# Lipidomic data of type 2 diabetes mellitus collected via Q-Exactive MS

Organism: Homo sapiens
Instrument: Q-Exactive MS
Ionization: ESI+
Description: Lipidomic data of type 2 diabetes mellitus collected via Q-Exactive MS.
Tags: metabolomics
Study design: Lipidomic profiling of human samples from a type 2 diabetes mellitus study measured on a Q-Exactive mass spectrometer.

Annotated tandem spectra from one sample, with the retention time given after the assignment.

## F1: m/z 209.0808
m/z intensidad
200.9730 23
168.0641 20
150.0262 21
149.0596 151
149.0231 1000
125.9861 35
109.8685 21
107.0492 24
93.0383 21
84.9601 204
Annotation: Likely formula C11H12O4 ([M+H]+, ion C11H13O4+). Estimated probability 0.99. Retention time: 24.7 min.
Assigned peaks: 149.0231 = C8H5O3+ loss of C3H8O; 149.0596 = C9H9O2+ loss of C2H4O2
Ranked candidates for C11H12O4 [M+H]+: 2-propoxycarbonylbenzoic acid, CCCOC(=O)c1ccccc1C(=O)O 0.14; other 0.86

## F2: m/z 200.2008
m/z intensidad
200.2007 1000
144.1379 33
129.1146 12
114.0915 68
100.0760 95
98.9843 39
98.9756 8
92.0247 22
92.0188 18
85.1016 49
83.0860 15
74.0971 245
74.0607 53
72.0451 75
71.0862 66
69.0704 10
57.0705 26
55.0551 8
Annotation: Likely formula C12H25NO ([M+H]+, ion C12H26NO+). Estimated probability 0.99. Retention time: 20.6 min.
Assigned peaks: 57.0705 = C4H9+; 69.0704 = C5H9+; 71.0862 = C5H11+; 72.0451 = C3H6NO+; 74.0607 = C3H8NO+; 74.0971 = C4H12N+; 83.0860 = C6H11+; 85.1016 = C6H13+; 100.0760 = C5H10NO+; 114.0915 = C6H12NO+ loss of C6H14; 144.1379 = C8H18NO+ loss of C4H8; 200.2007 = precursor

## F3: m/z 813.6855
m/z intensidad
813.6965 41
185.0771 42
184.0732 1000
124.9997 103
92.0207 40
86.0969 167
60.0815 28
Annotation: Fragments are those of a sphingomyelin. Mass fits SM 42:2;O2, C47H93N2O6P, as [M+H]+. Retention time: 21.4 min.
Assigned peaks: 86.0969 = C5H12N+; 124.9997 = C2H6O4P+; 184.0732 = C5H15NO4P+

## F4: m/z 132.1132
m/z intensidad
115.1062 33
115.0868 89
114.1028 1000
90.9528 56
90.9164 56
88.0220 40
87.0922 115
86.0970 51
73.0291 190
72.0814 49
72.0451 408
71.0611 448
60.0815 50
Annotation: The ion is C5H14N3O+. Estimated probability 1.00. Retention time: 21.4 min.
Assigned peaks: 60.0815 = C3H10N+ loss of C2H4N2O; 71.0611 = C3H7N2+ loss of C2H7NO; 72.0451 = C3H6NO+ loss of C2H8N2; 72.0814 = C4H10N+ loss of CH4N2O; 87.0922 = C4H11N2+ loss of CH3NO; 114.1028 = C5H12N3+ loss of H2O; 115.0868 = C5H11N2O+ loss of NH3

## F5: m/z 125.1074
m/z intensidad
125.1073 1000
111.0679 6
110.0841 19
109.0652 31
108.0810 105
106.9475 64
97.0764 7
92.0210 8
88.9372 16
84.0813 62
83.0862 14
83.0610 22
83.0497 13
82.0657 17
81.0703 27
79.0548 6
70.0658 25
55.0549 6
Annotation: The ion is C7H13N2+. Estimated probability 0.97. Retention time: 20.7 min.
Assigned peaks: 55.0549 = C4H7+ loss of C3H6N2; 70.0658 = C4H8N+ loss of C3H5N; 79.0548 = C6H7+ loss of CH6N2; 81.0703 = C6H9+ loss of CH4N2; 82.0657 = C5H8N+ loss of C2H5N; 83.0610 = C4H7N2+ loss of C3H6; 83.0862 = C6H11+ loss of CH2N2; 84.0813 = C5H10N+ loss of C2H3N; 97.0764 = C5H9N2+ loss of C2H4; 108.0810 = C7H10N+ loss of NH3; 125.1073 = precursor

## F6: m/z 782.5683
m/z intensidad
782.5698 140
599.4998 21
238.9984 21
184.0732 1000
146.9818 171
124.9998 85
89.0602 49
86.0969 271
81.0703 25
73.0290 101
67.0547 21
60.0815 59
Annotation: The ion is C42H82NNaO8P+. Class: Glycerophospholipids. Estimated probability 0.95. Retention time: 21.4 min.
Assigned peaks: 60.0815 = C3H10N+; 73.0290 = C3H5O2+; 86.0969 = C5H12N+; 146.9818 = C2H5NaO4P+; 782.5698 = precursor

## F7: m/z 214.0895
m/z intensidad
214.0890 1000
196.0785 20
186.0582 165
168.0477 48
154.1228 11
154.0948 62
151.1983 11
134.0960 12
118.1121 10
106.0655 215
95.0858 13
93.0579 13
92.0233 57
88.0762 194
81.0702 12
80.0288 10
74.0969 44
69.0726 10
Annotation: The ion is C10H16NO2S+. Estimated probability 0.99. Retention time: 21.5 min.
Assigned peaks: 74.0969 = C4H12N+; 81.0702 = C6H9+; 88.0762 = C4H10NO+; 95.0858 = C7H11+; 106.0655 = C7H8N+; 134.0960 = C9H12N+ loss of CH4O2S; 154.1228 = C9H16NO+ loss of COS; 168.0477 = C8H10NOS+ loss of C2H6O; 186.0582 = C8H12NO2S+ loss of C2H4; 214.0890 = precursor

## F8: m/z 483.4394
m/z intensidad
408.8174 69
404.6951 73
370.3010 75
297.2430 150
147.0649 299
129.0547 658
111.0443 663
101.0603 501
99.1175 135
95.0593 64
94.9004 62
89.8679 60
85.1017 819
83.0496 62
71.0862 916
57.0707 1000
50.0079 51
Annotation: Likely formula C30H58O4 ([M+H]+, ion C30H59O4+). Class: Fatty Acyls. Estimated probability 0.98. Retention time: 21.0 min.
Assigned peaks: 57.0707 = C4H9+; 71.0862 = C5H11+; 83.0496 = C5H7O+; 85.1017 = C6H13+; 99.1175 = C7H15+; 101.0603 = C5H9O2+; 111.0443 = C6H7O2+; 129.0547 = C6H9O3+; 147.0649 = C6H11O4+; 297.2430 = C18H33O3+
Ranked candidates for C30H58O4 [M+H]+: bis(10-methylundecyl) hexanedioate, CC(C)CCCCCCCCCOC(=O)CCCCC(=O)OCCCCCCCCCC(C)C 0.24; didodecyl hexanedioate, CCCCCCCCCCCCOC(=O)CCCCC(=O)OCCCCCCCCCCCC 0.09; bis(2-ethyldecyl) hexanedioate, CCCCCCCCC(CC)COC(=O)CCCCC(=O)OCC(CC)CCCCCCCC 0.05; bis(2-butyloctyl) hexanedioate, CCCCCCC(CCCC)COC(=O)CCCCC(=O)OCC(CCCC)CCCCCC 0.04; other 0.58

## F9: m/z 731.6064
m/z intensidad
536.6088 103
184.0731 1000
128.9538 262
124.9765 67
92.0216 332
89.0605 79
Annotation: [M+H]+ of SM 36:1;O2, C41H83N2O6P (rule-based lipid annotation). Sum composition; the individual chains are not resolved. Retention time: 21.5 min.
Assigned peaks: 184.0731 = C5H15NO4P+

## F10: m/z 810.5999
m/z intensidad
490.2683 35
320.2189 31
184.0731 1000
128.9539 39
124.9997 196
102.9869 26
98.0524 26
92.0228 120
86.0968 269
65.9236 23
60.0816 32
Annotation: PC 38:4, C46H84NO8P, [M+H]+; phosphatidylcholine by its class-specific fragments. Retention time: 21.5 min.
Assigned peaks: 86.0968 = C5H12N+; 124.9997 = C2H6O4P+; 184.0731 = C5H15NO4P+

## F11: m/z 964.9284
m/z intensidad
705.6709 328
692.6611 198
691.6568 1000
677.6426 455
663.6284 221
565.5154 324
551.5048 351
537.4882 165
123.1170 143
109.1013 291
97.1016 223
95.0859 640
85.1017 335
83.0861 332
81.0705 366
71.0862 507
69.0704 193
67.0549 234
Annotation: Lipid: TG 58:0 (C61H118O6, [M+NH4]+). Retention time: 20.2 min.
Assigned peaks: 67.0549 = C5H7+; 69.0704 = C5H9+; 71.0862 = C5H11+; 81.0705 = C6H9+; 83.0861 = C6H11+; 85.1017 = C6H13+; 95.0859 = C7H11+; 97.1016 = C7H13+; 109.1013 = C8H13+; 123.1170 = C9H15+; 537.4882 = C34H65O4+; 551.5048 = C35H67O4+; 663.6284 = C43H83O4+

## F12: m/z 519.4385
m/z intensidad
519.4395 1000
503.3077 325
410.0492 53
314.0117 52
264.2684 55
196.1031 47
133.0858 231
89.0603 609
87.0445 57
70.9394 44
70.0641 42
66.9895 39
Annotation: Likely formula C31H60O4 ([M+Na]+, ion C31H60NaO4+). Class: Fatty Acyls. This ion alone may not settle the call. Estimated probability 0.91. Retention time: 23.9 min.
Assigned peaks: 87.0445 = C4H7O2+; 519.4395 = precursor

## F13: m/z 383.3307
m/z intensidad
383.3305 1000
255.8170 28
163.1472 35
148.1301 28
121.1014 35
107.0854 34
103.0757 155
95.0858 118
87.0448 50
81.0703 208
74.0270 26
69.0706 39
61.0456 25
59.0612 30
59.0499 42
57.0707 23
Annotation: The ion is C27H43O+. Estimated probability 0.93. Retention time: 21.3 min.
Assigned peaks: 57.0707 = C4H9+; 59.0499 = C3H7O+; 69.0706 = C5H9+; 81.0703 = C6H9+; 95.0858 = C7H11+; 107.0854 = C8H11+; 121.1014 = C9H13+; 383.3305 = precursor
Ranked candidates for C27H42O [M+H]+: 3,5-cholestadien-7-one, CC(C)CCCC(C)C1CCC2C3C(=O)C=C4C=CCCC4(C)C3CCC12C 0.36; CC(C)CCCC(C)C1CCC2C3=CC=C4CC(=O)CCC4(C)C3CCC21C 0.09; CC(C)CCCC(C)C1CCC2C3=CC(=O)C45CC4CCC5(C)C3CCC21C 0.08; CC(C)CCCC(C)C1CCC2C3=CC(=O)C4CC=CCC4(C)C3CCC21C 0.03; CC(C)CCCC(C)C1CCC2C3C(C=O)=C4C=CCCC4(C)C3CCC12C 0.03; other 0.41
